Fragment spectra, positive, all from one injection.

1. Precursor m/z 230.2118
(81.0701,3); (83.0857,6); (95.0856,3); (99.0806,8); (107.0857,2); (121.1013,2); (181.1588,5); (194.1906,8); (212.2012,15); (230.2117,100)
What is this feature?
C13H28NO2+; most likely C13H27NO2 as [M+H]+. No structure assigned. RT 315 s.
Annotated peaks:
- 81.0701 C6H9+
- 83.0857 C6H11+
- 95.0856 C7H11+
- 99.0806 C6H11O+
- 107.0857 C8H11+
- 121.1013 C9H13+
- 181.1588 C12H21O+
- 194.1906 C13H24N+
- 212.2012 C13H26NO+
- 230.2117 C13H28NO2+ precursor

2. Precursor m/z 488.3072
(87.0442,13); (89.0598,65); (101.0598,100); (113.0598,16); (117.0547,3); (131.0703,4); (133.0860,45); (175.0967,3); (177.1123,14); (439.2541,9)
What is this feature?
C21H46NO11+; most likely C21H42O11 as [M+NH4]+. No structure assigned. RT 319 s.
Annotated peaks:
- 87.0442 C4H7O2+
- 89.0598 C4H9O2+
- 101.0598 C5H9O2+
- 113.0598 C6H9O2+
- 131.0703 C6H11O3+
- 177.1123 C8H17O4+
- 439.2541 C20H39O10+

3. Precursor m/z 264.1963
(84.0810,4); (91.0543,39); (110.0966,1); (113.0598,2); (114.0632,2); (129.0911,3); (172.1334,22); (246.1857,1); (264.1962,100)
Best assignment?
The ion is C16H26NO2+. RT 299 s.
Annotated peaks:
- 84.0810 C5H10N+
- 91.0543 C7H7+
- 113.0598 C6H9O2+
- 129.0911 C7H13O2+
- 172.1334 C9H18NO2+
- 264.1962 C16H26NO2+ precursor

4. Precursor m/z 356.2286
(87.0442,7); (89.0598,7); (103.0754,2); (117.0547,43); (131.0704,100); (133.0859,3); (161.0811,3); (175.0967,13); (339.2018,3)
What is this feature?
C15H34NO8+; most likely C15H30O8 as [M+NH4]+. No structure assigned. Class: Carboxylic acids and derivatives. RT 288 s.
Annotated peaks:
- 87.0442 C4H7O2+
- 89.0598 C4H9O2+
- 117.0547 C5H9O3+
- 131.0704 C6H11O3+
- 175.0967 C8H15O4+
Structure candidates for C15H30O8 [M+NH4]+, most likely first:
- 11% COCCOCCOCCOCCOCCOCCC(=O)OC
- 3% CCOC(=O)COCCOCCOCCOCCOCCOC
- 86% other

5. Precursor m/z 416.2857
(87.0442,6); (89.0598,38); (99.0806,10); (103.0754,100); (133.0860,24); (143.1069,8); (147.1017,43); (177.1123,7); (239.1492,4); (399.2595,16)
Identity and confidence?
C18H42NO9+; most likely C18H38O9 as [M+NH4]+. No structure assigned. Class: Organooxygen compounds. RT 278 s.
Annotated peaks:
- 87.0442 C4H7O2+
- 89.0598 C4H9O2+
- 99.0806 C6H11O+
- 103.0754 C5H11O2+
- 143.1069 C8H15O2+
- 147.1017 C7H15O3+
- 177.1123 C8H17O4+
- 239.1492 C10H23O6+
- 399.2595 C18H39O9+
Structure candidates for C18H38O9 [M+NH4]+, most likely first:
- 17% COCCOCCOCCOCCOCCOCCOCCOCCOC
- 9% CC(O)COC(C)COCCOCCOCCOCCOCCOCCO (in silico)
- 3% COCCOCCOCCOCCOCCOCCCOCCOCCO
- 71% other

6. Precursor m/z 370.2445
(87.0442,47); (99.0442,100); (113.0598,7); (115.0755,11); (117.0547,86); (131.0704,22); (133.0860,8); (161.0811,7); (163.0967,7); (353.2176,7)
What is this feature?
C16H36NO8+; most likely C16H32O8 as [M+NH4]+. No structure assigned. RT 309 s.
Annotated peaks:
- 87.0442 C4H7O2+
- 99.0442 C5H7O2+
- 113.0598 C6H9O2+
- 115.0755 C6H11O2+
- 117.0547 C5H9O3+
- 131.0704 C6H11O3+
- 161.0811 C7H13O4+
- 163.0967 C7H15O4+
- 353.2176 C16H33O8+

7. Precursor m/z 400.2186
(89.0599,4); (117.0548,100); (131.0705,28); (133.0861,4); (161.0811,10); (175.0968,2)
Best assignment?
C16H34NO10+; most likely C16H30O10 as [M+NH4]+. No structure assigned. RT 304 s.
Annotated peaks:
- 89.0599 C4H9O2+
- 117.0548 C5H9O3+
- 131.0705 C6H11O3+
- 161.0811 C7H13O4+
Structure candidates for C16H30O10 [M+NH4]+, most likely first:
- 30% COC(=O)COCCOCCOCCOCCOCCOCC(=O)OC
- 26% O=C(O)CCOCCOCCOCCOCCOCCOCCC(=O)O
- 44% other

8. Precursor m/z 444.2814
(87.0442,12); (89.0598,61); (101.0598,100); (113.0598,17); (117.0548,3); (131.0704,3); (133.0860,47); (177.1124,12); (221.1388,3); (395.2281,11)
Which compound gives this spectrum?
C19H42NO10+; most likely C19H38O10 as [M+NH4]+. No structure assigned. RT 308 s.
Annotated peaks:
- 87.0442 C4H7O2+
- 89.0598 C4H9O2+
- 101.0598 C5H9O2+
- 113.0598 C6H9O2+
- 177.1124 C8H17O4+
- 395.2281 C18H35O9+
Structure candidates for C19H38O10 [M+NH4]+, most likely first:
- 7% COC(=O)CCCOCCOCCOCCOCCOCCOCCOCCO (in silico)
- 6% CCOC(=O)CCOCCOCCOCCOCCOCCOCCOCCO
- 87% other

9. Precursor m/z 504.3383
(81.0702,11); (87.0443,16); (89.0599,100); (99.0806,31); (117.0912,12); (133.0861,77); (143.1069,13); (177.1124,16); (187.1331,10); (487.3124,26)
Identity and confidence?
C22H50NO11+; most likely C22H46O11 as [M+NH4]+. No structure assigned. Class: Organooxygen compounds. RT 305 s.
Annotated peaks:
- 81.0702 C6H9+
- 87.0443 C4H7O2+
- 89.0599 C4H9O2+
- 99.0806 C6H11O+
- 117.0912 C6H13O2+
- 143.1069 C8H15O2+
- 177.1124 C8H17O4+
- 187.1331 C10H19O3+
- 487.3124 C22H47O11+

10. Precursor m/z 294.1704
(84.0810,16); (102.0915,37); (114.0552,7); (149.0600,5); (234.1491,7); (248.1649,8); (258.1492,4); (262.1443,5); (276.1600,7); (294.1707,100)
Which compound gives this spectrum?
The ion is C16H24NO4+. RT 286 s.
Annotated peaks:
- 84.0810 C5H10N+
- 102.0915 C5H12NO+
- 114.0552 C5H8NO2+
- 149.0600 C9H9O2+
- 234.1491 C14H20NO2+
- 248.1649 C15H22NO2+
- 258.1492 C16H20NO2+
- 262.1443 C15H20NO3+
- 276.1600 C16H22NO3+
- 294.1707 C16H24NO4+ precursor

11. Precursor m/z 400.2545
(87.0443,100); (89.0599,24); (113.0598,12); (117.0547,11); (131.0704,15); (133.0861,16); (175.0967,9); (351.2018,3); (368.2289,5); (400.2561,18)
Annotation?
C17H38NO9+; most likely C17H34O9 as [M+NH4]+. No structure assigned. RT 277 s.
Annotated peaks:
- 87.0443 C4H7O2+
- 89.0599 C4H9O2+
- 113.0598 C6H9O2+
- 117.0547 C5H9O3+
- 131.0704 C6H11O3+
- 175.0967 C8H15O4+
- 368.2289 C16H34NO8+
- 400.2561 C17H38NO9+ precursor
Structure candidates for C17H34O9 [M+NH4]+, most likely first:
- 30% COCCOCCOCCOCCOCCOCCOCCC(=O)OC
- 70% other

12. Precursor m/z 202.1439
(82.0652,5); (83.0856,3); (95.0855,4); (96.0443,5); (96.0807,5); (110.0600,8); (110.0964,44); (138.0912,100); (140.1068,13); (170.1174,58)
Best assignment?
C10H20NO3+; most likely C10H19NO3 as [M+H]+. No structure assigned. RT 320 s.
Annotated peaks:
- 82.0652 C5H8N+
- 95.0855 C7H11+
- 96.0443 C5H6NO+
- 96.0807 C6H10N+
- 110.0600 C6H8NO+
- 110.0964 C7H12N+
- 138.0912 C8H12NO+
- 140.1068 C8H14NO+
- 170.1174 C9H16NO2+

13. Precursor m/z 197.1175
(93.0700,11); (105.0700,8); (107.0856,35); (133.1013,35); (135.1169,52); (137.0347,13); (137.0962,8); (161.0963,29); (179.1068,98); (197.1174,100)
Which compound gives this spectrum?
Level 2: Loliolide | C11H16O3 | [M+H]+ | CC1(C)CC(O)CC2(C)OC(=O)C=C12. Class: Benzofurans. RT 296 s.
Annotated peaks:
- 93.0700 C7H9+
- 105.0700 C8H9+
- 107.0856 C8H11+
- 135.1169 C10H15+
- 137.0962 C9H13O+
- 161.0963 C11H13O+
- 179.1068 C11H15O2+
- 197.1174 C11H17O3+ precursor

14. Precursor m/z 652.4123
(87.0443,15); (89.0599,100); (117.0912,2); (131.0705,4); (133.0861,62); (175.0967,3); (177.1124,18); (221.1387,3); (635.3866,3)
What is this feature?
Tentative: HO-PEG14-OH (C28H58O15, [M+NH4]+), OCCOCCOCCOCCOCCOCCOCCOCCOCCOCCOCCOCCOCCOCCO, or a close isomer. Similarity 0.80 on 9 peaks. RT 284 s.
Annotated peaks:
- 87.0443 C4H7O2+
- 89.0599 C4H9O2+
- 117.0912 C6H13O2+
- 131.0705 C6H11O3+
- 175.0967 C8H15O4+
- 177.1124 C8H17O4+
- 221.1387 C10H21O5+
- 635.3866 C28H59O15+

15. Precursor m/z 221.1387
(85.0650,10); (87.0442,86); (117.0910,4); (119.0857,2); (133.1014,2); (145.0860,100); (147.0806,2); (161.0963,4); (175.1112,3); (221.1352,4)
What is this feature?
C10H21O5+; most likely C10H20O5 as [M+H]+. No structure assigned. RT 279 s.
Annotated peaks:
- 85.0650 C5H9O+
- 87.0442 C4H7O2+
- 145.0860 C7H13O3+

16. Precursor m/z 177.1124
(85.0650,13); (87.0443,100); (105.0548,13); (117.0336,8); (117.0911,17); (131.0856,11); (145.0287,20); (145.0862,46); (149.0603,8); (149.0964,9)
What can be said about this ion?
C8H17O4+; most likely C8H16O4 as [M+H]+. No structure assigned. RT 289 s.
Annotated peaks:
- 85.0650 C5H9O+
- 87.0443 C4H7O2+
- 105.0548 C4H9O3+
- 117.0911 C6H13O2+
- 145.0862 C7H13O3+

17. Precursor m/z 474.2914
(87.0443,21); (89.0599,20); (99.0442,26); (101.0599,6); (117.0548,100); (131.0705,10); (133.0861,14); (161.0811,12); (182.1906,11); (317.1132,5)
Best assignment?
C20H44NO11+; most likely C20H40O11 as [M+NH4]+. No structure assigned. RT 295 s.
Annotated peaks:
- 87.0443 C4H7O2+
- 89.0599 C4H9O2+
- 99.0442 C5H7O2+
- 101.0599 C5H9O2+
- 117.0548 C5H9O3+
- 131.0705 C6H11O3+
- 161.0811 C7H13O4+
- 182.1906 C12H24N+
Structure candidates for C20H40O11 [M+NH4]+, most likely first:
- 45% COC(=O)CCOCCOCCOCCOCCOCCOCCOCCOCCO
- 55% other

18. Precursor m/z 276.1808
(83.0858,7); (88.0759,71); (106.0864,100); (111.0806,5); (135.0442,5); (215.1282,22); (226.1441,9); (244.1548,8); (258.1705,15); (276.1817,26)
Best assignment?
C13H26NO5+; most likely C13H25NO5 as [M+H]+. No structure assigned. RT 278 s.
Annotated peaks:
- 83.0858 C6H11+
- 88.0759 C4H10NO+
- 106.0864 C4H12NO2+
- 111.0806 C7H11O+
- 135.0442 C8H7O2+
- 215.1282 C11H19O4+
- 226.1441 C12H20NO3+
- 244.1548 C12H22NO4+
- 258.1705 C13H24NO4+
- 276.1817 C13H26NO5+ precursor

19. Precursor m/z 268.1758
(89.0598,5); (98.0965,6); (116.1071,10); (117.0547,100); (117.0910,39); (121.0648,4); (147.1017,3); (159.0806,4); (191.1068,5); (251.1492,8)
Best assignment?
The ion is C11H26NO6+. Class: Carboxylic acids and derivatives. RT 280 s.
Annotated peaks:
- 89.0598 C4H9O2+
- 117.0547 C5H9O3+
- 117.0910 C6H13O2+
- 251.1492 C11H23O6+

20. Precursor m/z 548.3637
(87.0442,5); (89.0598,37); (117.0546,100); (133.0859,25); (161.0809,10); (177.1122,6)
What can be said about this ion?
C24H54NO12+; most likely C24H50O12 as [M+NH4]+. No structure assigned. Class: Organooxygen compounds. RT 295 s.
Annotated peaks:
- 87.0442 C4H7O2+
- 89.0598 C4H9O2+
- 117.0546 C5H9O3+
- 161.0809 C7H13O4+
- 177.1122 C8H17O4+

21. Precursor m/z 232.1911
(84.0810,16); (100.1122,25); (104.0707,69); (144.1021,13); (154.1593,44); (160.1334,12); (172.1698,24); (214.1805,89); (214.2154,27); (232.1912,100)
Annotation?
C12H26NO3+; most likely C12H25NO3 as [M+H]+. No structure assigned. Class: Carboxylic acids and derivatives. RT 281 s.
Annotated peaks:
- 84.0810 C5H10N+
- 100.1122 C6H14N+
- 104.0707 C4H10NO2+
- 144.1021 C7H14NO2+
- 154.1593 C10H20N+
- 160.1334 C8H18NO2+
- 172.1698 C10H22NO+
- 214.1805 C12H24NO2+
- 232.1912 C12H26NO3+ precursor

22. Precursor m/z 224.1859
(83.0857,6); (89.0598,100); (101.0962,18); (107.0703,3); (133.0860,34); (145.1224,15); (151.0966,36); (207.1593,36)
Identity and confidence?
[M+NH4]+ of C10H22O4: Triethylene glycol monobutyl ether, CCCCOCCOCCOCCO. Class: Organooxygen compounds. RT 316 s.
Annotated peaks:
- 83.0857 C6H11+
- 89.0598 C4H9O2+
- 101.0962 C6H13O+
- 145.1224 C8H17O2+
- 151.0966 C6H15O4+
- 207.1593 C10H23O4+
Structure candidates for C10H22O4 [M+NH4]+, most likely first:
- 96% Triethylene glycol monobutyl ether, CCCCOCCOCCOCCO
- 4% other

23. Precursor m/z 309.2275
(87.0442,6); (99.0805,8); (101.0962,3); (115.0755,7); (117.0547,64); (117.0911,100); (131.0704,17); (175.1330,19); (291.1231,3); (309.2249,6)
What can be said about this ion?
C15H33O6+; most likely C15H32O6 as [M+H]+. No structure assigned. Class: Organooxygen compounds. RT 320 s.
Annotated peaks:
- 87.0442 C4H7O2+
- 99.0805 C6H11O+
- 115.0755 C6H11O2+
- 117.0547 C5H9O3+
- 117.0911 C6H13O2+
- 131.0704 C6H11O3+
- 175.1330 C9H19O3+
- 309.2249 C15H33O6+ precursor
Structure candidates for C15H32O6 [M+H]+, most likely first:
- 19% PPG (5), CC(O)COC(C)COC(C)COC(C)COC(C)CO
- 10% OCCCOCCCOCCCOCCCOCCCO
- 8% CC(O)COCC(C)OC(C)COCC(C)OC(C)CO
- 5% CC(O)COC(C)COCC(C)OCC(C)OCC(C)O
- 3% CC(O)COCC(C)OCC(C)OCC(C)OCC(C)O (in silico)
- 55% other

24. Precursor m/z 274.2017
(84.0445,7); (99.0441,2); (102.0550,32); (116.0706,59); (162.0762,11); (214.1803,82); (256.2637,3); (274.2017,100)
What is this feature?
The ion is C14H28NO4+. Class: Carboxylic acids and derivatives. RT 320 s.
Annotated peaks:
- 84.0445 C4H6NO+
- 102.0550 C4H8NO2+
- 116.0706 C5H10NO2+
- 162.0762 C6H12NO4+
- 214.1803 C12H24NO2+
- 274.2017 C14H28NO4+ precursor

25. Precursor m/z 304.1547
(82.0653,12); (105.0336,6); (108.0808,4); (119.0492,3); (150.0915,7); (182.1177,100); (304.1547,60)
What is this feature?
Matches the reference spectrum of Cocaine. Formula C17H21NO4, ion [M+H]+, structure COC(=O)C1C(OC(=O)c2ccccc2)CC2CCC1N2C. Compound class: Benzenoids / Benzene and substituted derivatives. RT 316 s.
Annotated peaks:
- 82.0653 C5H8N+
- 105.0336 C7H5O+ benzoyl
- 108.0808 C7H10N+
- 119.0492 C8H7O+
- 150.0915 C9H12NO+
- 182.1177 C10H16NO2+
- 304.1547 C17H22NO4+ precursor

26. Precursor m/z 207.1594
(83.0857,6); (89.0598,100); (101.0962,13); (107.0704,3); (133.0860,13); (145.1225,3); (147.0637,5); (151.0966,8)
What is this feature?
The ion is C10H23O4+. Class: Organooxygen compounds. RT 319 s.
Annotated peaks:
- 83.0857 C6H11+
- 89.0598 C4H9O2+
- 101.0962 C6H13O+
- 151.0966 C6H15O4+

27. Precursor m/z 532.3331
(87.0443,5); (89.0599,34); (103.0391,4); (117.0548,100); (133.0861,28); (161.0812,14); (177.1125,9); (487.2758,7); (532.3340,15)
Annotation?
C23H50NO12+; most likely C23H46O12 as [M+NH4]+. No structure assigned. Class: Carboxylic acids and derivatives. RT 286 s.
Annotated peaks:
- 87.0443 C4H7O2+
- 89.0599 C4H9O2+
- 117.0548 C5H9O3+
- 161.0812 C7H13O4+
- 177.1125 C8H17O4+
- 487.2758 C21H43O12+
- 532.3340 C23H50NO12+ precursor
Structure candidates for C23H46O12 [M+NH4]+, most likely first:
- 30% CCOCCOCCOCCOCCOCCOCCOCCOCCOCCOCC(=O)OC
- 8% CCOC(=O)CCOCCOCCOCCOCCOCCOCCOCCOCCOCCO
- 62% other

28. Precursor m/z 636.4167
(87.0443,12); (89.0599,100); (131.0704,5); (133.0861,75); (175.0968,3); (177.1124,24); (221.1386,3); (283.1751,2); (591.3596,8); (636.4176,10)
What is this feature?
C28H62NO14+; most likely C28H58O14 as [M+NH4]+. No structure assigned. Class: Organooxygen compounds. RT 275 s.
Annotated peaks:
- 87.0443 C4H7O2+
- 89.0599 C4H9O2+
- 131.0704 C6H11O3+
- 177.1124 C8H17O4+
- 591.3596 C26H55O14+
- 636.4176 C28H62NO14+ precursor
Structure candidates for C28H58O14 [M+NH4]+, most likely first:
- 19% CCOCCOCCOCCOCCOCCOCCOCCOCCOCCOCCOCCOCCOCCO
- 13% OCCOCCOCCOCCOCCOCCOCCCCOCCOCCOCCOCCOCCOCCO (in silico)
- 68% other

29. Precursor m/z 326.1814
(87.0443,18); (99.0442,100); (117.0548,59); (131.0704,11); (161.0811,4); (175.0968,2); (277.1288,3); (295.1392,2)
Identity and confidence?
C13H28NO8+; most likely C13H24O8 as [M+NH4]+. No structure assigned. Class: Carboxylic acids and derivatives. RT 294 s.
Annotated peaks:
- 87.0443 C4H7O2+
- 99.0442 C5H7O2+
- 117.0548 C5H9O3+
- 131.0704 C6H11O3+
- 161.0811 C7H13O4+
Structure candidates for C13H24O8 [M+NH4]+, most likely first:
- 26% COC(=O)CCOCCOCCOCCOCCC(=O)O
- 16% COC(=O)CCOCCOCCOCCOCC(=O)OC
- 58% other

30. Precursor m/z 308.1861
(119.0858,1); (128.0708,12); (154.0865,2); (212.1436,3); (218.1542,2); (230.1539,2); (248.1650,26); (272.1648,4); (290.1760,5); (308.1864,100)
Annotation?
C17H26NO4+; most likely C17H25NO4 as [M+H]+. No structure assigned. RT 301 s.
Annotated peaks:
- 119.0858 C9H11+
- 128.0708 C6H10NO2+
- 154.0865 C8H12NO2+
- 212.1436 C15H18N+
- 218.1542 C14H20NO+
- 230.1539 C15H20NO+
- 248.1650 C15H22NO2+
- 272.1648 C17H22NO2+
- 290.1760 C17H24NO3+
- 308.1864 C17H26NO4+ precursor

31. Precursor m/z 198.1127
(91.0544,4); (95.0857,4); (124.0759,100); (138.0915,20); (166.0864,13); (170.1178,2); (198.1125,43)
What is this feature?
C10H16NO3+; most likely C10H15NO3 as [M+H]+. No structure assigned. RT 301 s.
Annotated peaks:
- 91.0544 C7H7+
- 124.0759 C7H10NO+
- 138.0915 C8H12NO+
- 166.0864 C9H12NO2+
- 198.1125 C10H16NO3+ precursor

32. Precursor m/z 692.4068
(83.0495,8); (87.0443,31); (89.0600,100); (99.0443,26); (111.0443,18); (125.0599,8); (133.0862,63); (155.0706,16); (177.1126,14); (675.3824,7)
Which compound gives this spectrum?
C30H62NO16+; most likely C30H58O16 as [M+NH4]+. No structure assigned. RT 283 s.
Annotated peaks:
- 83.0495 C5H7O+
- 87.0443 C4H7O2+
- 89.0600 C4H9O2+
- 99.0443 C5H7O2+
- 111.0443 C6H7O2+
- 125.0599 C7H9O2+
- 155.0706 C8H11O3+
- 177.1126 C8H17O4+
- 675.3824 C30H59O16+

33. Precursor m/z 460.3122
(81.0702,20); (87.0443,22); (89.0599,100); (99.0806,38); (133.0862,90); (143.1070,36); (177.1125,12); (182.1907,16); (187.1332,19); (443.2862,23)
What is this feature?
C20H46NO10+; most likely C20H42O10 as [M+NH4]+. No structure assigned. Class: Organooxygen compounds. RT 297 s.
Annotated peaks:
- 81.0702 C6H9+
- 87.0443 C4H7O2+
- 89.0599 C4H9O2+
- 99.0806 C6H11O+
- 143.1070 C8H15O2+
- 177.1125 C8H17O4+
- 182.1907 C12H24N+
- 187.1332 C10H19O3+
- 443.2862 C20H43O10+

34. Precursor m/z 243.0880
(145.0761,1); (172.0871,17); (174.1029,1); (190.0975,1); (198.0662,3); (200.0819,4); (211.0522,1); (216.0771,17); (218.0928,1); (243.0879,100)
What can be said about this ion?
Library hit: lumichrome; C12H10N4O2; [M+H]+; Cc1cc2nc3nc(O)nc(O)c3nc2cc1C. (Pteridines and derivatives). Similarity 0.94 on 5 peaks. RT 318 s.
Annotated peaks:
- 172.0871 C10H10N3+
- 198.0662 C11H8N3O+
- 200.0819 C11H10N3O+
- 216.0771 C11H10N3O2+
- 243.0879 C12H11N4O2+ precursor

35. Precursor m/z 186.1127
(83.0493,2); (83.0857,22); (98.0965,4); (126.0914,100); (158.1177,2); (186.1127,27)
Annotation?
C9H16NO3+; most likely C9H15NO3 as [M+H]+. No structure assigned. RT 291 s.
Annotated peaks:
- 83.0857 C6H11+
- 98.0965 C6H12N+
- 126.0914 C7H12NO+
- 186.1127 C9H16NO3+ precursor

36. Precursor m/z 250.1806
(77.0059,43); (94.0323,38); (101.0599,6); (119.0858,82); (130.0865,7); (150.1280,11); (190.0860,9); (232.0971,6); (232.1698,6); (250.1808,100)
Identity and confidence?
C15H24NO2+; most likely C15H23NO2 as [M+H]+. No structure assigned. RT 287 s.
Annotated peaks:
- 101.0599 C5H9O2+
- 119.0858 C9H11+
- 130.0865 C6H12NO2+
- 150.1280 C10H16N+
- 232.1698 C15H22NO+
- 250.1808 C15H24NO2+ precursor

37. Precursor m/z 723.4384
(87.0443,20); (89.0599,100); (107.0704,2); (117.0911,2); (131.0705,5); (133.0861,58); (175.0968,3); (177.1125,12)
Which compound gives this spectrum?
[M+H]+ of C32H66O17: HO-PEG16-OH, OCCOCCOCCOCCOCCOCCOCCOCCOCCOCCOCCOCCOCCOCCOCCOCCO. Class: Organooxygen compounds. RT 299 s.
Annotated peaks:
- 87.0443 C4H7O2+
- 89.0599 C4H9O2+
- 131.0705 C6H11O3+
- 177.1125 C8H17O4+
Structure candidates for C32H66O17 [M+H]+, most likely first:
- 95% HO-PEG16-OH, OCCOCCOCCOCCOCCOCCOCCOCCOCCOCCOCCOCCOCCOCCOCCOCCO
- 5% other

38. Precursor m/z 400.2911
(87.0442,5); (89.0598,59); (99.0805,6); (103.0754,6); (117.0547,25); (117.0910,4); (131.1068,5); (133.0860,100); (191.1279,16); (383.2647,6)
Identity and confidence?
C18H42NO8+; most likely C18H38O8 as [M+NH4]+. No structure assigned. RT 319 s.
Annotated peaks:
- 87.0442 C4H7O2+
- 89.0598 C4H9O2+
- 99.0805 C6H11O+
- 103.0754 C5H11O2+
- 117.0547 C5H9O3+
- 117.0910 C6H13O2+
- 131.1068 C7H15O2+
- 191.1279 C9H19O4+
- 383.2647 C18H39O8+

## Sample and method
Source given for the study: environmental samples
Mass spectrometer: Q Exactive
Study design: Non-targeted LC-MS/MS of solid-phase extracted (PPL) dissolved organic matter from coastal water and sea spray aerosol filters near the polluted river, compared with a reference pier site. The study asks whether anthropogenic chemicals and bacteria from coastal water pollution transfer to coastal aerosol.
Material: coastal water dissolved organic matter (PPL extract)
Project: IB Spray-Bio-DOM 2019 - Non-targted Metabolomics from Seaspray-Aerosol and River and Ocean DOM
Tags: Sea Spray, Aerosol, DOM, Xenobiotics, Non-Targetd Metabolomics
